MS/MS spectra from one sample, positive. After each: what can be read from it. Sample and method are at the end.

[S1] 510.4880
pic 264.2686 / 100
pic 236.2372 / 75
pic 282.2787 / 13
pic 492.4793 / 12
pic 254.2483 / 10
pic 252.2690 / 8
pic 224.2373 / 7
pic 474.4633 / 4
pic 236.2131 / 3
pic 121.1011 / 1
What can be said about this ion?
Level 3: Cer 32:1;O2 | C32H63NO3 | [M+H]+.
Assigned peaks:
  492.4793: C32H62NO2+ loss of H2O
  282.2787: C18H36NO+
  264.2686: C18H34N+
  254.2483: C16H32NO+
  252.2690: C17H34N+
  236.2372: C16H30N+
  224.2373: C15H30N+

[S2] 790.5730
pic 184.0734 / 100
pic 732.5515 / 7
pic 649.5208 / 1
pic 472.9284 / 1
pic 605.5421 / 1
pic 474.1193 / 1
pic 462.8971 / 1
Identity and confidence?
Level 3: PC O-38:7 | C46H80NO7P | [M+H]+. Only the total of carbons and double bonds is known.
Assigned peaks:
  184.0734: C5H15NO4P+

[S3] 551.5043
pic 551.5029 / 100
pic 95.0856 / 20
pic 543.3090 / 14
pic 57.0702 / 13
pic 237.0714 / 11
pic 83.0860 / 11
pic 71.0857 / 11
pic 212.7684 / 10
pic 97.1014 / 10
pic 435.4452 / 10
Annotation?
Composition C35H67O4+; not identified further. Class: Glycerolipids. Confidence 0.99.
Assigned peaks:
  551.5029: precursor
  97.1014: C7H13+
  95.0856: C7H11+
  83.0860: C6H11+
  71.0857: C5H11+
  57.0702: C4H9+

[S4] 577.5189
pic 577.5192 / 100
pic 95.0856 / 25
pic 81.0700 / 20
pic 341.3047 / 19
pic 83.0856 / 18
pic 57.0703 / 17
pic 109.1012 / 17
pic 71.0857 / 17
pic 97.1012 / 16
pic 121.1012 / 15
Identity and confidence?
Composition C37H69O4+; not identified further. Class: Glycerolipids. Confidence 1.00.
Assigned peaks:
  577.5192: precursor
  341.3047: C21H41O3+
  121.1012: C9H13+
  109.1012: C8H13+
  97.1012: C7H13+
  95.0856: C7H11+
  83.0856: C6H11+
  81.0700: C6H9+
  71.0857: C5H11+
  57.0703: C4H9+

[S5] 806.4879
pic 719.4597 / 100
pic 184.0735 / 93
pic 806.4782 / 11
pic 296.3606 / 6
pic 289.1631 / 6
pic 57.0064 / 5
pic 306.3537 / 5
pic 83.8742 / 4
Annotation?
Unknown.

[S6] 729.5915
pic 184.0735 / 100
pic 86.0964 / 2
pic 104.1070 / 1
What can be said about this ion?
Lipid SM 36:2;O2 (C41H81N2O6P, [M+H]+); chains and positions are not fixed. Confidence 0.97.
Assigned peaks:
  184.0735: C5H15NO4P+

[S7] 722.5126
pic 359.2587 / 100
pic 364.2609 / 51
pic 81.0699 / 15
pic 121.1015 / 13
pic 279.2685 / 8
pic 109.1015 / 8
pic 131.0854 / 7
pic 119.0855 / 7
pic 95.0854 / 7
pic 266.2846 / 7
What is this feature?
Composition C41H73NO7P+; not identified further. Class: Glycerophospholipids. Confidence 1.00.
Assigned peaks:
  364.2609: C18H39NO4P+
  359.2587: C23H35O3+
  279.2685: C19H35O+
  266.2846: C18H36N+
  131.0854: C10H11+
  121.1015: C9H13+
  119.0855: C9H11+
  109.1015: C8H13+
  95.0854: C7H11+
  81.0699: C6H9+

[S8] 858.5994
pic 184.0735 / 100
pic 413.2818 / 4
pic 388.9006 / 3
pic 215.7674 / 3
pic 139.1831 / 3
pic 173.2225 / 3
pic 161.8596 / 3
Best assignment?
phosphatidylcholine; PC 42:8; C50H84NO8P; [M+H]+.
Assigned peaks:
  184.0735: C5H15NO4P+

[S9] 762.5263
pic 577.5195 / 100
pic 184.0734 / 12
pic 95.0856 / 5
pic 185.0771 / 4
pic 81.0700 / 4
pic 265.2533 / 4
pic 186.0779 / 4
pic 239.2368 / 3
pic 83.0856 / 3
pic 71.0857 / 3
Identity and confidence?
Lipid: PS 34:1 (C40H76NO10P, [M+H]+). Only the total of carbons and double bonds is known.
Assigned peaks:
  577.5195: C37H69O4+
  95.0856: C7H11+
  81.0700: C6H9+

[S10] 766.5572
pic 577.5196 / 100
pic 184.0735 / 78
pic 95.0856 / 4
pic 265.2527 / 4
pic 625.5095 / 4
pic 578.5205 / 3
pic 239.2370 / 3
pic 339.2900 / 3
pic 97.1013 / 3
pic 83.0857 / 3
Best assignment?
Composition C40H81NO10P+; not identified further. Class: Glycerophospholipids. Confidence 0.94.
Assigned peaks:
  577.5196: C37H69O4+
  184.0735: C5H15NO4P+
  95.0856: C7H11+

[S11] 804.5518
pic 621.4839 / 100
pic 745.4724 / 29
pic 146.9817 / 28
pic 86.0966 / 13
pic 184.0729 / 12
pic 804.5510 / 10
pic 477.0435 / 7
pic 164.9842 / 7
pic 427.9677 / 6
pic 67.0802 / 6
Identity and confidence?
C44H80NNaO8P+; most likely C44H80NO8P as [M+Na]+. No structure assigned. Class: Glycerophospholipids. Confidence 0.91.
Assigned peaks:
  804.5510: precursor
  146.9817: C2H5NaO4P+
  86.0966: C5H12N+

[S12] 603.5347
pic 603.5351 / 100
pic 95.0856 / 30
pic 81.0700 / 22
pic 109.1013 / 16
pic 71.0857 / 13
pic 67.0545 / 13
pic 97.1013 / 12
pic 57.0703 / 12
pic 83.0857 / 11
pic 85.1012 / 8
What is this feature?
Composition C39H71O4+; not identified further. Class: Glycerolipids. Confidence 0.99.
Assigned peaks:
  603.5351: precursor
  109.1013: C8H13+
  97.1013: C7H13+
  95.0856: C7H11+
  85.1012: C6H13+
  83.0857: C6H11+
  81.0700: C6H9+
  71.0857: C5H11+
  67.0545: C5H7+
  57.0703: C4H9+

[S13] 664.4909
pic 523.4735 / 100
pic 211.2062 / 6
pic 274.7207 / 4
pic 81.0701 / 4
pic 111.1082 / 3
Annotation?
Fragments are those of a phosphatidylethanolamine. Mass fits PE 30:0, C35H70NO8P, as [M+H]+. Sum composition; the individual chains are not resolved.
Assigned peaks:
  523.4735: C33H63O4+
  211.2062: C14H27O+

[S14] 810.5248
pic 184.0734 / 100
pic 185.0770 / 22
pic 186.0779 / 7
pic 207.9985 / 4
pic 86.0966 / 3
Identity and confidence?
Composition C42H78NNaO10P+; not identified further. Class: Glycerophospholipids. Another ion of the same compound would help confirm this. Confidence 0.93.

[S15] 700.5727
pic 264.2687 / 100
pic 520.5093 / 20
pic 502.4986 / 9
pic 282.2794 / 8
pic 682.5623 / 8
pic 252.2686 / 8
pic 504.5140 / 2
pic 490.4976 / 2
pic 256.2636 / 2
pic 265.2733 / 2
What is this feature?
Fragments are those of a hexosylceramide. Mass fits HexCer 18:1;O2/16:0, C40H77NO8, as [M+H]+. Double-bond positions are not determined.
Assigned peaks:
  682.5623: C40H76NO7+ loss of H2O
  520.5093: C34H66NO2+
  502.4986: C34H64NO+
  282.2794: C18H36NO+
  264.2687: C18H34N+
  252.2686: C17H34N+

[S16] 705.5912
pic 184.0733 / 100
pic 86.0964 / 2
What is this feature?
Composition C39H82N2O6P+; not identified further. Class: Sphingolipids. Confidence 0.97.
Assigned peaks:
  184.0733: C5H15NO4P+

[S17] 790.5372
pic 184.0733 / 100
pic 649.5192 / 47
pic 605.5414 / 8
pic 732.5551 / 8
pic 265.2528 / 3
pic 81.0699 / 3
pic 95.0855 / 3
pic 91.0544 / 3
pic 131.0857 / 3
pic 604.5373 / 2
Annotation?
Composition C45H77NO8P+; not identified further. Class: Glycerophospholipids. Confidence 1.00.
Assigned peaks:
  649.5192: C43H69O4+
  184.0733: C5H15NO4P+

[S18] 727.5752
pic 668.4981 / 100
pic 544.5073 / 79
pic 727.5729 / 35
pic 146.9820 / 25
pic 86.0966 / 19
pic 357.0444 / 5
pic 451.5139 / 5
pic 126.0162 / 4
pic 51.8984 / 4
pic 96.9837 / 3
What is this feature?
C39H81N2NaO6P+; most likely C39H81N2O6P as [M+Na]+. No structure assigned. Class: Sphingolipids. Confidence 0.92.
Assigned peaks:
  727.5729: precursor
  668.4981: C36H72NNaO6P+ loss of C3H9N
  146.9820: C2H5NaO4P+
  86.0966: C5H12N+

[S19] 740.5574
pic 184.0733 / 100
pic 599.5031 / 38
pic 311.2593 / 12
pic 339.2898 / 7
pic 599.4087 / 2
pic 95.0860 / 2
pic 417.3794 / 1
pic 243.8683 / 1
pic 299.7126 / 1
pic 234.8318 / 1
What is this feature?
Lipid: PC O-34:4 (C42H78NO7P, [M+H]+). Sum composition; the individual chains are not resolved.
Assigned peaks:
  599.5031: C39H67O4+
  339.2898: C21H39O3+
  311.2593: C19H35O3+
  184.0733: C5H15NO4P+

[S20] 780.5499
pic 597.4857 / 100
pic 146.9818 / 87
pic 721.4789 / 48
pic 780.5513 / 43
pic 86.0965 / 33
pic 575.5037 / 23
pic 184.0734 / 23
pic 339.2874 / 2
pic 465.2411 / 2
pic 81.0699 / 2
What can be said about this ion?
C42H80NNaO8P+; most likely C42H80NO8P as [M+Na]+. No structure assigned. Class: Glycerophospholipids. Confidence 0.99.
Assigned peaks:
  780.5513: precursor
  721.4789: C39H71NaO8P+ loss of C3H9N
  146.9818: C2H5NaO4P+
  86.0965: C5H12N+

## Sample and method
Source: Homo sapiens
Acquired on: Thermo Q Exactive Orbitrap
Sample: extract: butanol-methanol (1:1); material: LNCaP AI cells; strain: LNCaP AI; method: positive polarity, reversed-phase C18; chromatography: Reversed phase; Acquity CSH C18 (100 x 2.1mm, 1.7um)
Project: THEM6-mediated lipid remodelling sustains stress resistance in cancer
